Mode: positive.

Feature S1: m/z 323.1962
108.0808:59[C7H10N+] 138.0914:9[C8H12NO+ loss of C9H15NO3] 150.0914:6[C9H12NO+ loss of C8H15NO3] 156.1021:8[C8H14NO2+ loss of C9H13NO2] 166.0864:20[C9H12NO2+ loss of C8H15NO2] 168.1020:100[C9H14NO2+ loss of C8H13NO2] 169.1057:9 180.1020:57[C10H14NO2+ loss of C7H13NO2] 245.1650:9[C15H21N2O+ loss of C2H6O3] 305.1851:17[C17H25N2O3+ loss of H2O]
Result: Tentative composition C17H27N2O4+. Confidence 0.64. RT 2.8 min.

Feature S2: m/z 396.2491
70.0656:8[C4H8N+] 86.0966:10[C5H12N+] 109.1013:6[C8H13+] 110.0714:40[C5H8N3+] 156.0771:21[C6H10N3O2+] 202.0599:13[C10H8N3O2+ loss of C10H26O3] 269.1889:6 350.2441:22[C19H32N3O3+ loss of CH2O2] 351.2494:6 396.2496:100[C20H34N3O5+ precursor]
Result: Ion C20H34N3O5+, likely [M+H]+ of C20H33N3O5; structure open. Confidence 0.92. RT 2.9 min.
Candidates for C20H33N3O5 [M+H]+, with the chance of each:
- 0.15 O=C(O)CCCCCCCCCCCCC(=O)NC(Cc1cnc[nH]1)C(=O)O (in silico)
- 0.03 CCCCCCCCCCOC(=O)CCC(=O)NC(Cc1cnc[nH]1)C(=O)O (in silico)
- 0.82 something else

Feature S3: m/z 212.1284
55.0548:28[C4H7+ loss of C7H11NO3] 83.0857:65[C6H11+ loss of C5H7NO3] 105.0336:15[C7H5O+ loss of C4H13NO2] 126.0914:100[C7H12NO+ loss of C4H6O2] 138.1279:12[C9H16N+ loss of C2H2O3] 149.0599:25[C9H9O2+ loss of C2H9NO] 149.0962:20[C10H13O+ loss of CH5NO2] 166.1226:17[C10H16NO+ loss of CH2O2] 194.1177:40[C11H16NO2+ loss of H2O] 212.1284:60[C11H18NO3+ precursor]
Result: Composition C11H18NO3+; not identified further. Confidence 1.00. RT 2.9 min.

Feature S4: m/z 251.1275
81.0703:47[C6H9+ loss of C8H10O4] 131.0855:85[C10H11+ loss of C4H8O4] 145.1012:72[C11H13+ loss of C3H6O4] 169.1011:94[C13H13+ loss of CH6O4] 173.0964:76[C12H13O+ loss of C2H6O3] 187.1118:100[C13H15O+ loss of CH2O2 + H2O] 191.1066:85[C12H15O2+ loss of C2H4O2] 205.1227:52[C13H17O2+ loss of CH2O2] 215.1070:99[C14H15O2+ loss of 2 H2O] 233.1169:64[C14H17O3+ loss of H2O]
Result: Composition C14H19O4+; not identified further. Confidence 1.00. RT 2.9 min.

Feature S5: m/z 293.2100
67.0546:33[C5H7+] 69.0702:35[C5H9+] 75.0265:33 95.0854:40[C7H11+ loss of C11H18O3] 99.0441:100[C5H7O2+ loss of C13H22O] 107.0494:35[C7H7O+ loss of C11H22O2] 117.0546:44[C5H9O3+ loss of C13H20] 168.1019:38 179.0701:35[C10H11O3+ loss of C8H18] 293.2099:63[C18H29O3+ precursor]
Result: Composition C18H29O3+; not identified further. Confidence 1.00. RT 2.9 min.

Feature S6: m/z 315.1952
85.0650:36[C5H9O+] 107.0856:34[C8H11+] 147.0806:63[C10H11O+ loss of C10H16O2] 149.0597:47[C9H9O2+ loss of C11H18O] 149.0963:38[C10H13O+ loss of C10H14O2] 175.1119:29[C12H15O+ loss of C8H12O2] 227.1433:33[C16H19O+ loss of C4H8O2] 269.1898:100[C19H25O+ loss of CH2O2] 297.2214:40 315.1955:78[C20H27O3+ precursor]
Result: Composition C20H27O3+; not identified further. Confidence 1.00. RT 2.9 min.

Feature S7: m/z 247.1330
99.0442:54[C5H7O2+ loss of C10H12O] 124.0870:33 133.0648:17[C9H9O+ loss of C6H10O2] 159.1171:23[C12H15+ loss of C3H4O3] 185.0963:26[C13H13O+ loss of C2H6O2] 187.1118:59[C13H15O+ loss of C2H4O2] 201.1274:41[C14H17O+ loss of CH2O2] 229.1226:100[C15H17O2+ loss of H2O] 230.1261:17 247.1328:71[C15H19O3+ precursor]
Result: Composition C15H19O3+; not identified further. Confidence 1.00. RT 3.0 min.

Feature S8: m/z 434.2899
70.0655:11[C4H8N+] 72.0812:9[C4H10N+] 86.0965:24[C5H12N+] 159.1171:19[C12H15+] 180.1021:42[C10H14NO2+] 201.1636:9[C15H21+] 287.2007:7[C19H27O2+ loss of C6H13NO3] 348.2171:40[C20H30NO4+ loss of C5H10O] 349.2203:8 434.2903:100[C25H40NO5+ precursor]
Result: Composition C25H40NO5+; not identified further. Confidence 0.96. RT 3.0 min.

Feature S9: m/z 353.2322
81.0702:54[C6H9+] 95.0856:75[C7H11+] 109.1013:45[C8H13+] 121.1012:59[C9H13+] 147.1168:59[C11H15+] 253.1952:82[C19H25+ loss of CH8O5] 271.2054:100[C19H27O+ loss of CH6O4] 289.2162:80[C19H29O2+ loss of CH2O2 + H2O] 299.2011:49[C20H27O2+ loss of 3 H2O] 317.2104:43[C20H29O3+ loss of 2 H2O]
Result: Composition C20H33O5+; not identified further. Confidence 0.97. RT 3.0 min.

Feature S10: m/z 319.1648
124.0758:5[C7H10NO+ loss of C10H13NO3] 148.0758:90[C9H10NO+ loss of C8H13NO3] 149.0791:8 166.0864:100[C9H12NO2+ loss of C8H11NO2] 167.0901:9 194.0812:56[C10H12NO3+ loss of C7H11NO] 195.0844:6 273.1595:29[C16H21N2O2+ loss of CH2O2] 274.1629:5 301.1541:18[C17H21N2O3+ loss of H2O]
Result: Ion C17H23N2O4+, likely [M+H]+ of C17H22N2O4; structure open. Confidence 0.95. RT 3.0 min.

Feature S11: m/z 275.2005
81.0701:19[C6H9+ loss of C12H18O2] 95.0856:100[C7H11+ loss of C11H16O2] 107.0856:37[C8H11+ loss of C10H16O2] 109.1014:18[C8H13+ loss of C10H14O2] 121.1013:75[C9H13+ loss of C9H14O2] 171.1170:33[C13H15+ loss of C5H12O2] 173.1326:17[C13H17+ loss of C5H10O2] 229.1593:51[C16H21O+ loss of C2H6O] 229.1950:45[C17H25+ loss of CH2O2] 275.1996:21[C18H27O2+ precursor]
Result: Composition C18H27O2+; not identified further. Confidence 1.00. RT 3.0 min.

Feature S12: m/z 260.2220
95.0856:10[C7H11+ loss of C7H19NO3] 97.1011:9[C7H13+ loss of C7H17NO3] 109.1013:9[C8H13+ loss of C6H17NO3] 186.1042:12 215.1794:9 224.2012:78[C14H26NO+ loss of 2 H2O] 225.2045:12 242.2115:100[C14H28NO2+ loss of H2O] 243.2152:17 260.2219:67[C14H30NO3+ precursor]
Result: Ion C14H30NO3+, likely [M+H]+ of C14H29NO3; structure open. Class: Fatty Acyls. Confidence 0.98. RT 3.0 min.

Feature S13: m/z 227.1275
67.0546:31[C5H7+ loss of C7H12O4] 83.0493:28[C5H7O+ loss of C7H12O3] 111.0442:100[C6H7O2+ loss of C6H12O2] 111.0804:25[C7H11O+ loss of C5H8O3] 135.1168:34[C10H15+ loss of C2H4O4] 153.1276:68[C10H17O+ loss of C2H2O3] 163.1120:72[C11H15O+ loss of CH2O2 + H2O] 181.1225:86[C11H17O2+ loss of CH2O2] 191.1068:47[C12H15O2+ loss of 2 H2O] 227.1273:35[C12H19O4+ precursor]
Result: Ion C12H19O4+, likely [M+H]+ of C12H18O4; structure open. Confidence 0.83. RT 3.0 min.

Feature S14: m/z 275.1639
95.0856:29[C7H11+ loss of C10H12O3] 97.0649:11[C6H9O+ loss of C11H14O2] 107.0857:11[C8H11+ loss of C9H12O3] 121.1013:20[C9H13+ loss of C8H10O3] 171.1170:34[C13H15+ loss of C4H8O3] 211.1484:18[C16H19+ loss of CH2O2 + H2O] 229.1591:51[C16H21O+ loss of CH2O2] 229.1940:13 230.1630:10 275.1642:100[C17H23O3+ precursor]
Result: Composition C17H23O3+; not identified further. Confidence 1.00. RT 3.0 min.

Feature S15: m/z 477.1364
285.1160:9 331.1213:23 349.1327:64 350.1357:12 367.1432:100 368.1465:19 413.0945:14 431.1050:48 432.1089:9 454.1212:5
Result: Unassigned. RT 3.0 min.

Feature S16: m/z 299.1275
107.0492:77[C7H7O+ from *Cc1cccc(O)c1] 108.0526:6 133.0649:100[C9H9O+ loss of C9H10O3] 134.0682:10 145.0649:10[C10H9O+ loss of C8H10O3] 149.0598:9[C9H9O2+ loss of C9H10O2] 159.0807:4[C11H11O+ loss of C7H8O3] 245.0958:7[C18H13O+ loss of 3 H2O] 263.1065:18[C18H15O2+ loss of 2 H2O] 281.1168:11[C18H17O3+ loss of H2O]
Result: Enterolactone, C18H18O4, [M+H]+, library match (level 2). SMILES c1c(O)cccc1CC1COC(=O)C1Cc1cccc(O)c1. RT 3.0 min.

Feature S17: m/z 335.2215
95.0856:51[C7H11+] 105.0700:47[C8H9+] 107.0856:41[C8H11+] 109.1013:50[C8H13+] 133.1010:51[C10H13+] 145.1014:46[C11H13+ loss of C9H18O4] 147.1170:100[C11H15+ loss of C9H16O4] 253.1949:52[C19H25+ loss of CH6O4] 271.2055:69[C19H27O+ loss of CH2O2 + H2O] 289.2157:73[C19H29O2+ loss of CH2O2]
Result: Composition C20H31O4+; not identified further. Confidence 1.00. RT 3.0 min.

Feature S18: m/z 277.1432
81.0701:16[C6H9+ loss of C10H12O4] 163.0756:100[C10H11O2+ loss of C6H10O2] 213.1641:21 217.1216:14[C14H17O2+ loss of C2H4O2] 231.1384:45[C15H19O2+ loss of CH2O2] 231.1747:16 241.1218:17[C16H17O2+ loss of 2 H2O] 259.1328:46[C16H19O3+ loss of H2O] 259.1691:13 277.1430:66[C16H21O4+ precursor]
Result: Composition C16H21O4+; not identified further. Confidence 1.00. RT 3.1 min.

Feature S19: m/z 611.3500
86.0966:18[C5H12N+] 180.1022:27[C10H14NO2+] 301.1547:37[C17H21N2O3+] 343.1654:34[C19H23N2O4+] 344.1735:100 345.1771:19 468.2493:96[C26H34N3O5+ loss of C7H13NO2] 469.2522:31 593.3335:43[C33H45N4O6+ loss of H2O] 594.3398:22[C33H46N4O6+•]
Result: Ion C33H47N4O7+, likely [M+H]+ of C33H46N4O7; structure open. Class: Tetrapyrroles and derivatives. Confidence 0.95. RT 3.1 min.

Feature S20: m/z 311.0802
92.0496:19[C6H6N+] 108.0445:30[C6H6NO+] 155.0690:5 156.0115:63[C6H6NO2S+ loss of C6H9N3O2] 156.0770:68[C6H10N3O2+ loss of C6H5NO2S] 157.0150:4 157.0809:4 218.0233:12[C6H8N3O4S+ loss of C6H7N] 245.1034:16[C12H13N4O2+ loss of H2O2S] 311.0804:100[C12H15N4O4S+ precursor]
Result: Neutral formula C12H14N4O4S ([M+H]+); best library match Sulfadimethoxine, SMILES COc1cc(NS(=O)(=O)c2ccc(N)cc2)nc(OC)n1. Alternative with the same formula: Sulfadoxine (COc1ncnc(NS(=O)(=O)c2ccc(N)cc2)c1OC). Belongs to Benzenoids > Benzene and substituted derivatives. RT 3.1 min.

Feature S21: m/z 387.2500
133.1013:36[C10H13+] 157.1013:28[C12H13+] 175.1118:60[C12H15O+] 193.1226:51[C12H17O2+ loss of C12H18O2] 275.1634:27[C17H23O3+ loss of C7H12O] 315.1953:34[C20H27O3+ loss of C4H8O] 351.2323:71[C24H31O2+ loss of 2 H2O] 369.2430:100[C24H33O3+ loss of H2O] 370.2460:32 387.2542:80[C24H35O4+ precursor]
Result: Composition C24H35O4+; not identified further. Class: Steroids and steroid derivatives. Confidence 1.00. RT 3.1 min.

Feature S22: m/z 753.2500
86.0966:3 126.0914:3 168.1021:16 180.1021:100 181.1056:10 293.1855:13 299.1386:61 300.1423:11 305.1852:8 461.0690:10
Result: No confident match or formula. RT 3.1 min.

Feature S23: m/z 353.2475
95.0855:17[C7H11+] 107.0857:34[C8H11+] 145.1014:17[C11H13+] 157.1014:21[C12H13+ loss of C12H20O2] 159.1172:18[C12H15+ loss of C12H18O2] 167.1069:46[C10H15O2+ loss of C14H18] 183.1198:21 211.1485:30[C16H19+ loss of C8H14O2] 335.2379:36[C24H31O+ loss of H2O] 353.2477:100[C24H33O2+ precursor]
Result: Tentative composition C24H33O2+. May be an in-source fragment. Confidence 0.78. RT 3.2 min.

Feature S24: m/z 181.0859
56.9653:19 97.9915:10 116.0023:6 135.0805:100[C9H11O+ loss of CH2O2] 136.0839:11 137.0361:5 138.0918:4 149.0362:9 158.0416:9 181.0861:39[C10H13O3+ precursor]
Result: Ion C10H13O3+, likely [M+H]+ of C10H12O3; structure open. Confidence 0.92. RT 3.2 min.

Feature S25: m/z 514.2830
95.0856:61[C7H11+] 126.0220:88[C2H8NO3S+] 157.1013:42[C12H13+] 159.1171:47[C12H15+] 253.1952:69[C19H25+] 307.2415:97[C23H31+] 325.2524:77[C23H33O+ loss of C3H11NO6S] 335.2370:100[C24H31O+ loss of C2H13NO6S] 353.2481:85[C24H33O2+ loss of C2H11NO5S] 478.2626:72[C26H40NO5S+ loss of 2 H2O]
Result: Ion C26H44NO7S+, likely [M+H]+ of C26H43NO7S; structure open. Class: Steroids and steroid derivatives. Confidence 0.96. RT 3.2 min.
Candidates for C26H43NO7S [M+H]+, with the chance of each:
- 0.20 CC(=CCC(=O)NCCS(=O)(=O)O)C1CCC2C3C(O)C(O)C4CC(O)CCC4(C)C3CCC12C (in silico)
- 0.03 CC(C=CC(=O)NCCS(=O)(=O)O)C1CCC2C3C(O)CC4CC(O)CCC4(C)C3CC(O)C12C (in silico)
- 0.77 something else

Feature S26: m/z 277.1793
95.0857:8[C7H11+ loss of C10H14O3] 97.0650:9[C6H9O+ loss of C11H16O2] 109.0650:22[C7H9O+ loss of C10H16O2] 121.1013:25[C9H13+ loss of C8H12O3] 123.0805:39[C8H11O+ loss of C9H14O2] 139.1118:9[C9H15O+ loss of C8H10O2] 213.1640:24[C16H21+ loss of CH2O2 + H2O] 231.1747:58[C16H23O+ loss of CH2O2] 232.1779:11 277.1796:100[C17H25O3+ precursor]
Result: Composition C17H25O3+; not identified further. Confidence 1.00. RT 3.2 min.

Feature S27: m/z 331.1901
81.0702:24[C6H9+] 83.0858:24[C6H11+] 107.0856:24[C8H11+] 123.1171:24[C9H15+] 126.0915:22 211.1120:39[C15H15O+ loss of C5H12O3] 267.1745:100[C19H23O+ loss of CH2O2 + H2O] 285.1849:79[C19H25O2+ loss of CH2O2] 313.1795:28[C20H25O3+ loss of H2O] 331.1903:93[C20H27O4+ precursor]
Result: Composition C20H27O4+; not identified further. Confidence 1.00. RT 3.2 min.

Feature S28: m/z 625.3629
126.0915:16[C7H12NO+] 180.1023:22[C10H14NO2+] 301.1538:44[C17H21N2O3+] 343.1655:34[C19H23N2O4+] 344.1730:100 345.1777:22 468.2497:95[C26H34N3O5+ loss of C8H15NO2] 469.2536:34 593.3339:59[C33H45N4O6+ loss of CH4O] 594.3396:23
Result: Ion C34H49N4O7+, likely [M+H]+ of C34H48N4O7; structure open. Class: Tetrapyrroles and derivatives. Confidence 0.97. RT 3.2 min.

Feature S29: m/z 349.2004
95.0857:21[C7H11+] 107.0857:25[C8H11+] 109.1014:34[C8H13+] 151.1116:24[C10H15O+ loss of C10H14O4] 267.1742:46[C19H23O+ loss of CH6O4] 285.1847:100[C19H25O2+ loss of CH2O2 + H2O] 286.1867:24 303.1951:63[C19H27O3+ loss of CH2O2] 331.1904:79[C20H27O4+ loss of H2O] 349.2000:51[C20H29O5+ precursor]
Result: Composition C20H29O5+; not identified further. Confidence 1.00. RT 3.2 min.

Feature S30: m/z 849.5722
169.0862:29[C9H13O3+] 179.1068:44[C11H15O2+] 255.2107:26[C19H27+] 329.2475:27[C22H33O2+] 335.2368:25[C24H31O+] 353.2480:100[C24H33O2+] 354.2513:22 371.2584:63[C24H35O3+] 389.2690:79[C24H37O4+] 407.2795:29[C24H39O5+]
Result: Composition C48H81O12+; not identified further. Confidence 0.99. RT 3.3 min.

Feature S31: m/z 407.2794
105.0700:29[C8H9+] 133.1013:46[C10H13+] 159.1170:45[C12H15+] 167.1069:55[C10H15O2+] 169.0862:29[C9H13O3+] 179.1068:100[C11H15O2+] 201.1638:36[C15H21+] 353.2480:80[C24H33O2+ loss of 3 H2O] 371.2585:43[C24H35O3+ loss of 2 H2O] 389.2689:94[C24H37O4+ loss of H2O]
Result: Composition C24H39O5+; not identified further. Class: Steroids and steroid derivatives. Confidence 1.00. May be an in-source fragment of S30. RT 3.3 min.

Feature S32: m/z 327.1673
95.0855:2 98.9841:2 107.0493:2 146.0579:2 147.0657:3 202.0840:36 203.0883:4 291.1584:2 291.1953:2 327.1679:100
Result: No confident match or formula. RT 3.3 min.

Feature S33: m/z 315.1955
145.1013:30[C11H13+ loss of C9H14O3] 157.1014:9[C12H13+ loss of C8H14O3] 163.1118:10[C11H15O+ loss of C9H12O2] 175.1119:53[C12H15O+ loss of C8H12O2] 195.1169:12[C15H15+ loss of C5H12O3] 251.1794:40[C19H23+ loss of CH2O2 + H2O] 269.1898:100[C19H25O+ loss of CH2O2] 270.1932:22 297.1845:17[C20H25O2+ loss of H2O] 315.1959:18[C20H27O3+ precursor]
Result: Composition C20H27O3+; not identified further. Confidence 1.00. RT 3.4 min.

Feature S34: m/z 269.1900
95.0856:7[C7H11+ loss of C12H14O] 105.0337:5[C7H5O+ loss of C12H20] 175.1118:15[C12H15O+ loss of C7H10] 181.1015:5[C14H13+ loss of C5H12O] 189.1274:8[C13H17O+ loss of C6H8] 195.1168:7[C15H15+ loss of C4H10O] 209.1329:6[C16H17+ loss of C3H8O] 213.1277:5[C15H17O+ loss of C4H8] 251.1798:19[C19H23+ loss of H2O] 269.1898:100[C19H25O+ precursor]
Result: Composition C19H25O+; not identified further. Confidence 1.00. RT 3.4 min.

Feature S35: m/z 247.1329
99.0441:61[C5H7O2+ loss of C10H12O] 119.0856:17[C9H11+ loss of C6H8O3] 133.0649:20[C9H9O+ loss of C6H10O2] 159.1170:27[C12H15+ loss of C3H4O3] 185.0963:28[C13H13O+ loss of C2H6O2] 187.1118:62[C13H15O+ loss of C2H4O2] 201.1274:45[C14H17O+ loss of CH2O2] 229.1225:100[C15H17O2+ loss of H2O] 230.1257:19 247.1329:78[C15H19O3+ precursor]
Result: Composition C15H19O3+; not identified further. Confidence 1.00. RT 3.4 min.

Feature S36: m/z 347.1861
159.0805:12[C11H11O+ loss of C9H16O4] 201.0911:100[C13H13O2+ loss of C7H14O3] 202.0945:15 227.1068:12[C15H15O2+ loss of C5H12O3] 237.1640:13[C18H21+ loss of C2H6O5] 267.1742:12[C19H23O+ loss of CH4O4] 283.1690:41[C19H23O2+ loss of CH2O2 + H2O] 329.1749:66[C20H25O4+ loss of H2O] 330.1780:15 347.1861:19[C20H27O5+ precursor]
Result: Composition C20H27O5+; not identified further. Confidence 1.00. RT 3.4 min.

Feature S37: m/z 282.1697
99.0441:15[C5H7O2+ loss of C10H17NO2] 119.0856:3 121.0648:2 133.0649:2 187.1119:8[C13H15O+ loss of C2H9NO3] 201.1275:6[C14H17O+ loss of CH7NO3] 229.1225:23[C15H17O2+ loss of 2 H2O + NH3] 230.1257:4 247.1329:100[C15H19O3+ loss of H2O + NH3] 248.1362:19
Result: Ion C15H24NO4+, likely [M+NH4]+ of C15H20O4; structure open. Confidence 0.91. RT 3.4 min.

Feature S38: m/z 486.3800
81.0701:21[C6H9+] 109.1013:34[C8H13+] 145.1010:21[C11H13+] 159.1169:22[C12H15+] 379.3000:78 380.3033:24 397.3109:100[C27H41O2+ loss of H11NO4] 398.3138:30 415.3215:91[C27H43O3+ loss of H9NO3] 416.3245:33
Result: Ion C27H52NO6+, likely [M+NH4]+ of C27H48O6; structure open. Class: Steroids and steroid derivatives. Confidence 0.97. RT 3.4 min.

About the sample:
Source: Rattus norvegicus
Acquired on: Q Exactive
Preparation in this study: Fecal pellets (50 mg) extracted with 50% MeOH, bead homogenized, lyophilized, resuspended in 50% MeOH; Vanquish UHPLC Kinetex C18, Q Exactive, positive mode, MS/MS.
Material: feces
Dataset: ONR RatStudy
Accession: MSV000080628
